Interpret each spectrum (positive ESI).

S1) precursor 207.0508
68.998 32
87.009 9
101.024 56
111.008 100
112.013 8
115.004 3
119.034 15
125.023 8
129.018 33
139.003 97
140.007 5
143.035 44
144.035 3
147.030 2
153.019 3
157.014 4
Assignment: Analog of Citric acid (O=C(O)CC(O)(CC(=O)O)C(=O)O); mass difference +14.0157, +CH2. Formula C7H10O7, [M+H]+. The formula is firmer than the structure. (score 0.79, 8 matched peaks). Eluted at 0.4 min.
Annotated peaks: m/z 157.014 C6H5O5+ (CH6O2 lost); m/z 153.019 C7H5O4+ (3 H2O lost); m/z 147.030 C5H7O5+ (C2H4O2 lost); m/z 143.035 C6H7O4+ (CH2O2 + H2O lost); m/z 129.018 C5H5O4+ (C2H6O3 lost); m/z 125.023 C6H5O3+ (CH6O4 lost); m/z 111.008 C5H3O3+ (C2H8O4 lost); m/z 101.024 C4H5O3+

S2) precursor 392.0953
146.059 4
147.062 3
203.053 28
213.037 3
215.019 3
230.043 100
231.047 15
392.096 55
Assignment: C16H19NNaO9+; most likely C16H19NO9 as [M+Na]+. No structure assigned. Confidence 0.98. Eluted at 0.6 min.
Annotated peaks: m/z 392.096 C16H19NNaO9+ precursor; m/z 230.043 C10H9NNaO4+; m/z 203.053 C6H12NaO6+; m/z 146.059 C7H9NNaO+
Chance of each structure for C16H19NO9 [M+Na]+: O=C(O)CC1(OC2OC(CO)C(O)C(O)C2O)C(=O)Nc2ccccc21, p=0.16; none of these, p=0.84

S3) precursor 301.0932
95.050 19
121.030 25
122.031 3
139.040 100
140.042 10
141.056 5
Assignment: C13H17O8+; most likely C13H16O8 as [M+H]+. No structure assigned. Confidence 0.97. Eluted at 0.8 min.
Annotated peaks: m/z 141.056 C7H9O3+; m/z 139.040 C7H7O3+; m/z 121.030 C7H5O2+; m/z 95.050 C6H7O+
Chance of each structure for C13H16O8 [M+H]+: Benzoic acid + 1O, O-Hex, O=C(O)c1ccc(OC2OC(CO)C(O)C(O)C2O)cc1, p=0.10; 1-(4-Hydroxybenzoyl)glucose, O=C(OC1OC(CO)C(O)C(O)C1O)c1ccc(O)cc1, p=0.09; none of these, p=0.81

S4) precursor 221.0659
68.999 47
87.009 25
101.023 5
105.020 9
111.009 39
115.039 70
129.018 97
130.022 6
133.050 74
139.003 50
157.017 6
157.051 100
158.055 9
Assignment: C8H13O7+; most likely C8H12O7 as [M+H]+. No structure assigned. Likely class: Carboxylic acids and derivatives. Confidence 1.00. Eluted at 0.8 min.
Annotated peaks: m/z 157.051 C7H9O4+ (CH2O2 + H2O lost); m/z 133.050 C5H9O4+ (C3H4O3 lost); m/z 129.018 C5H5O4+ (C3H8O3 lost); m/z 115.039 C5H7O3+; m/z 101.023 C4H5O3+; m/z 87.009 C3H3O3+
Chance of each structure for C8H12O7 [M+H]+: 2-(2-ethoxy-2-oxoethyl)-2-hydroxybutanedioic acid, CCOC(=O)CC(O)(CC(=O)O)C(=O)O, p=0.12; none of these, p=0.88

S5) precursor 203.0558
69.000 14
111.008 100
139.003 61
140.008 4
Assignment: C8H11O6+; most likely C8H10O6 as [M+H]+. No structure assigned. Confidence 0.90. Eluted at 0.9 min.
Annotated peaks: m/z 111.008 C5H3O3+ (C3H8O3 lost)
Chance of each structure for C8H10O6 [M+H]+: Ethyl aconitate, CCOC(=O)C=C(CC(=O)O)C(=O)O, p=0.30; 3-ethoxycarbonylpent-2-enedioic acid, CCOC(=O)C(=CC(=O)O)CC(=O)O, p=0.22; 2-(3-ethoxy-3-oxopropylidene)propanedioic acid, CCOC(=O)CC=C(C(=O)O)C(=O)O, p=0.05; none of these, p=0.43

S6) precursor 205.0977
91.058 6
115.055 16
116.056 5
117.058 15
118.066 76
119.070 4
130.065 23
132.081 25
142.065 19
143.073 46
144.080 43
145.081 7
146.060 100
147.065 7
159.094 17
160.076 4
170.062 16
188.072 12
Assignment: Tryptophan, C11H12N2O2, [M+H]+, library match (level 2). SMILES NC(Cc1c[nH]c2ccccc12)C(=O)O. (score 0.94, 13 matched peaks). Eluted at 1.0 min.
Annotated peaks: m/z 188.072 C11H10NO2+ (NH3 lost); m/z 146.060 C9H8NO+ (C2H5NO lost); m/z 143.073 C10H9N+•; m/z 142.065 C10H8N+ (CH5NO2 lost); m/z 132.081 C9H10N+ (C2H3NO2 lost); m/z 130.065 C9H8N+ indolylmethyl (quinolinium); m/z 118.066 C8H8N+ (C3H5NO2 lost); m/z 117.058 C8H7N+•; m/z 115.055 C9H7+ (C2H6N2O2 lost)

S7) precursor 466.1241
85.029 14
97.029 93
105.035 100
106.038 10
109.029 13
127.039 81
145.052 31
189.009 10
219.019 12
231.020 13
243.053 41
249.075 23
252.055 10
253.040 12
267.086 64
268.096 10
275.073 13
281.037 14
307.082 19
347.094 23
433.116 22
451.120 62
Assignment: Level 4: C16H17FN9O7+. Eluted at 1.6 min.
Annotated peaks: m/z 145.052 C7H5N4+; m/z 127.039 C6H7O3+; m/z 85.029 C4H5O2+

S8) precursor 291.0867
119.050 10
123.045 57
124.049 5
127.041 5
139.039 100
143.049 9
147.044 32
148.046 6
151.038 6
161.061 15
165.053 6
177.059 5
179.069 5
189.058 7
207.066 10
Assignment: [M+H]+, C15H14O6, Oc1cc(O)c2c(c1)OC(c1ccc(O)c(O)c1)C(O)C2, epicatechin [level 2] Alternative with the same formula: 3`,4,4`,5,7-Pentahydroxyflavan (Oc1cc(O)c2c(c1)OC(c1ccc(O)c(O)c1)CC2O). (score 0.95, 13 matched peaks). Eluted at 1.7 min.
Annotated peaks: m/z 207.066 C11H11O4+ (C4H4O2 lost); m/z 161.061 C10H9O2+; m/z 147.044 C9H7O2+; m/z 143.049 C10H7O+; m/z 139.039 C7H7O3+; m/z 123.045 C7H7O2+; m/z 119.050 C8H7O+

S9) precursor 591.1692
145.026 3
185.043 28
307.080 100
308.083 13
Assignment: The ion is C26H32NaO14+. Confidence 0.96. Eluted at 2.1 min.
Annotated peaks: m/z 307.080 C13H16NaO7+; m/z 185.043 C6H10NaO5+

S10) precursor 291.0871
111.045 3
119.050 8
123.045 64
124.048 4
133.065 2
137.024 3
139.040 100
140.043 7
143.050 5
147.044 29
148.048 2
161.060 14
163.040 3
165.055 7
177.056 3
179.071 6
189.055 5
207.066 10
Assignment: [M+H]+ of epicatechin (C15H14O6); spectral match. Oc1cc(O)c2c(c1)OC(c1ccc(O)c(O)c1)C(O)C2 The spectrum does not separate it from 3`,4,4`,5,7-Pentahydroxyflavan (Oc1cc(O)c2c(c1)OC(c1ccc(O)c(O)c1)CC2O). Eluted at 3.1 min.
Annotated peaks: m/z 207.066 C11H11O4+ (C4H4O2 lost); m/z 189.055 C11H9O3+; m/z 179.071 C10H11O3+; m/z 177.056 C10H9O3+; m/z 165.055 C9H9O3+; m/z 163.040 C9H7O3+; m/z 161.060 C10H9O2+; m/z 147.044 C9H7O2+; m/z 143.050 C10H7O+; m/z 139.040 C7H7O3+; m/z 137.024 C7H5O3+; m/z 133.065 C9H9O+; m/z 123.045 C7H7O2+; m/z 119.050 C8H7O+; m/z 111.045 C6H7O2+

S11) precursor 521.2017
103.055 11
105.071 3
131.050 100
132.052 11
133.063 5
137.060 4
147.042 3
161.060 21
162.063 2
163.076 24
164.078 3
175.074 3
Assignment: The ion is C26H33O11+. Confidence 1.00. Eluted at 3.3 min.
Annotated peaks: m/z 163.076 C10H11O2+; m/z 161.060 C10H9O2+; m/z 137.060 C8H9O2+; m/z 131.050 C9H7O+; m/z 103.055 C8H7+

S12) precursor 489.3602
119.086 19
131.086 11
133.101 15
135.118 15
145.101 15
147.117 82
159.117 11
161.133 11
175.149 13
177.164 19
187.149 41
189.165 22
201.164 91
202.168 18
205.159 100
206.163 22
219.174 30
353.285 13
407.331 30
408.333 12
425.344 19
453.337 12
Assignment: Neutral formula C30H48O5 ([M+H]+); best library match euscaphic acid, SMILES CC1CCC2(C(=O)O)CCC3(C)C(=CCC4C5(C)CC(O)C(O)C(C)(C)C5CCC43C)C2C1(C)O. The isomer arjunic acid (CC1(C)CCC2(C(=O)O)CCC3(C)C(=CCC4C5(C)CC(O)C(O)C(C)(C)C5CCC43C)C2C1O) fits about as well. Eluted at 5.0 min.
Annotated peaks: m/z 453.337 C30H45O3+ (2 H2O lost); m/z 425.344 C29H45O2+ (CH2O2 + H2O lost); m/z 407.331 C29H43O+ (CH6O4 lost); m/z 219.174 C15H23O+; m/z 205.159 C14H21O+; m/z 201.164 C15H21+; m/z 189.165 C14H21+; m/z 187.149 C14H19+; m/z 177.164 C13H21+; m/z 175.149 C13H19+; m/z 161.133 C12H17+; m/z 159.117 C12H15+; m/z 147.117 C11H15+; m/z 145.101 C11H13+; m/z 135.118 C10H15+; m/z 133.101 C10H13+; m/z 131.086 C10H11+; m/z 119.086 C9H11+

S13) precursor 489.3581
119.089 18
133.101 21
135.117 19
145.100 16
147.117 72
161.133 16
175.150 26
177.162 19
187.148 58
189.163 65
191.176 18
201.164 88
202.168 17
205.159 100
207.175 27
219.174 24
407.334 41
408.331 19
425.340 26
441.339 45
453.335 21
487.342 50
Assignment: Formula C30H48O5, ion [M+H]+. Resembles euscaphic acid (C12CCC3(C)C(CC=C4C5C(C(=O)O)(CCC(C)C5(C)O)CCC43C)C1(C)CC(O)C(O)C2(C)C) but not peak for peak; possibly an isomer. Eluted at 6.3 min.
Annotated peaks: m/z 407.334 C29H43O+ (CH6O4 lost); m/z 219.174 C15H23O+; m/z 207.175 C14H23O+; m/z 205.159 C14H21O+; m/z 201.164 C15H21+; m/z 189.163 C14H21+; m/z 187.148 C14H19+; m/z 161.133 C12H17+; m/z 147.117 C11H15+; m/z 135.117 C10H15+; m/z 133.101 C10H13+

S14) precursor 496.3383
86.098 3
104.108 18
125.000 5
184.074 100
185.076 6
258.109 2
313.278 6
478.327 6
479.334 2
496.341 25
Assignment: [M+H]+ of LPC 16:0, C24H50NO7P (rule-based lipid annotation). Eluted at 7.0 min.
Annotated peaks: m/z 496.341 C24H51NO7P+ precursor; m/z 184.074 C5H15NO4P+; m/z 125.000 C2H6O4P+; m/z 104.108 C5H14NO+

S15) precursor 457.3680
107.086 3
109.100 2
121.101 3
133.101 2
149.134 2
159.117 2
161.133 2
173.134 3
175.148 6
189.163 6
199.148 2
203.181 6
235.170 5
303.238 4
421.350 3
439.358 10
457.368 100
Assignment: The ion is C30H49O3+. Confidence 1.00. Eluted at 7.3 min.
Annotated peaks: m/z 457.368 C30H49O3+ precursor; m/z 439.358 C30H47O2+ (H2O lost); m/z 421.350 C30H45O+ (2 H2O lost); m/z 235.170 C15H23O2+; m/z 203.181 C15H23+; m/z 199.148 C15H19+; m/z 189.163 C14H21+; m/z 173.134 C13H17+; m/z 161.133 C12H17+; m/z 159.117 C12H15+; m/z 121.101 C9H13+; m/z 107.086 C8H11+

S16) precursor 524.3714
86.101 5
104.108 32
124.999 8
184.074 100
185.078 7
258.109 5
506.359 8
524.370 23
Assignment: Fragments are those of a lysophosphatidylcholine. Mass fits LPC 18:0, C26H54NO7P, as [M+H]+. Eluted at 7.7 min.
Annotated peaks: m/z 524.370 C26H55NO7P+ precursor; m/z 184.074 C5H15NO4P+; m/z 104.108 C5H14NO+

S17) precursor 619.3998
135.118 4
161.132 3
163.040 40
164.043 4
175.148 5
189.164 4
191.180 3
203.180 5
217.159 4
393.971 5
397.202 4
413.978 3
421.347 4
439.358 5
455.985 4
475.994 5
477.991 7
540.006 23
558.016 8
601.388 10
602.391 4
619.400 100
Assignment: C39H55O6+; most likely C39H54O6 as [M+H]+. No structure assigned. Confidence 0.96. Eluted at 7.9 min.
Annotated peaks: m/z 619.400 C39H55O6+ precursor; m/z 601.388 C39H53O5+ (H2O lost); m/z 439.358 C30H47O2+; m/z 421.347 C30H45O+; m/z 397.202 C24H29O5+; m/z 217.159 C15H21O+; m/z 203.180 C15H23+; m/z 191.180 C14H23+; m/z 189.164 C14H21+; m/z 175.148 C13H19+; m/z 163.040 C9H7O3+; m/z 161.132 C12H17+

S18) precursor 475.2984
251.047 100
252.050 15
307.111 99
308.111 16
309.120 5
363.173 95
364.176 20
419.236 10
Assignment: C28H44O4P+; most likely C28H43O4P as [M+H]+. No structure assigned. Likely class: Organic phosphoric acids and derivatives. Confidence 0.90. Eluted at 8.2 min.
Annotated peaks: m/z 419.236 C24H36O4P+ (C4H8 lost); m/z 363.173 C20H28O4P+; m/z 307.111 C16H20O4P+; m/z 251.047 C12H12O4P+
Chance of each structure for C28H43O4P [M+H]+: bis(2,4-ditert-butylphenyl) hydrogen phosphate, CC(C)(C)c1ccc(OP(=O)(O)Oc2ccc(C(C)(C)C)cc2C(C)(C)C)c(C(C)(C)C)c1, p=0.30; bis(2,6-ditert-butylphenyl) hydrogen phosphate, CC(C)(C)c1cccc(C(C)(C)C)c1OP(=O)(O)Oc1c(C(C)(C)C)cccc1C(C)(C)C, p=0.07; CC(C)(C)CC(C)(C)c1ccc(OP(=O)(O)Oc2ccc(C(C)(C)CC(C)(C)C)cc2)cc1, p=0.04; bis(3,5-ditert-butylphenyl) hydrogen phosphate, CC(C)(C)c1cc(OP(=O)(O)Oc2cc(C(C)(C)C)cc(C(C)(C)C)c2)cc(C(C)(C)C)c1, p=0.03; none of these, p=0.56

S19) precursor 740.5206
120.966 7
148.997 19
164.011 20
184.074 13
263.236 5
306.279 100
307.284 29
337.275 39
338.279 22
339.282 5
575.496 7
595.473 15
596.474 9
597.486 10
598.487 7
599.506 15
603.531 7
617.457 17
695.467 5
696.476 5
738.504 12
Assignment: The ion is C41H75NO8P+. Confidence 0.99. Eluted at 9.3 min.
Annotated peaks: m/z 695.467 C39H68O8P+ (C2H7N lost); m/z 617.457 C34H66O7P+; m/z 599.506 C39H67O4+; m/z 598.487 C38H64NO4+; m/z 597.486 C32H70O7P+; m/z 337.275 C21H37O3+; m/z 306.279 C20H36NO+; m/z 184.074 C5H15NO4P+; m/z 164.011 C4H7NO4P+

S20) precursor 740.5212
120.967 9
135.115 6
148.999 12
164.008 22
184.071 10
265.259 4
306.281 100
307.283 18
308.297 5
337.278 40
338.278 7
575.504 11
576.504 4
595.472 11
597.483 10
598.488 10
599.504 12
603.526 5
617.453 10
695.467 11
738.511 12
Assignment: The ion is C41H75NO8P+. Likely class: Glycerophospholipids. Confidence 0.93. Eluted at 9.4 min.
Annotated peaks: m/z 695.467 C39H68O8P+ (C2H7N lost); m/z 617.453 C34H66O7P+; m/z 599.504 C39H67O4+; m/z 598.488 C38H64NO4+; m/z 576.504 C36H66NO4+; m/z 575.504 C37H67O4+; m/z 337.278 C24H35N+•; m/z 308.297 C20H38NO+; m/z 306.281 C20H36NO+

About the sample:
Source given for the study: food metagenome
Instrument: maXis
Preparation in this study: Food samples extracted following Global FoodOmics protocol; analysed by untargeted LC-MS/MS on a maXis qTOF instrument; injection volume and dilution vary.
Method: dilution 1x
Material: Raspberries
Title: GFOP - subsets - Qemistree
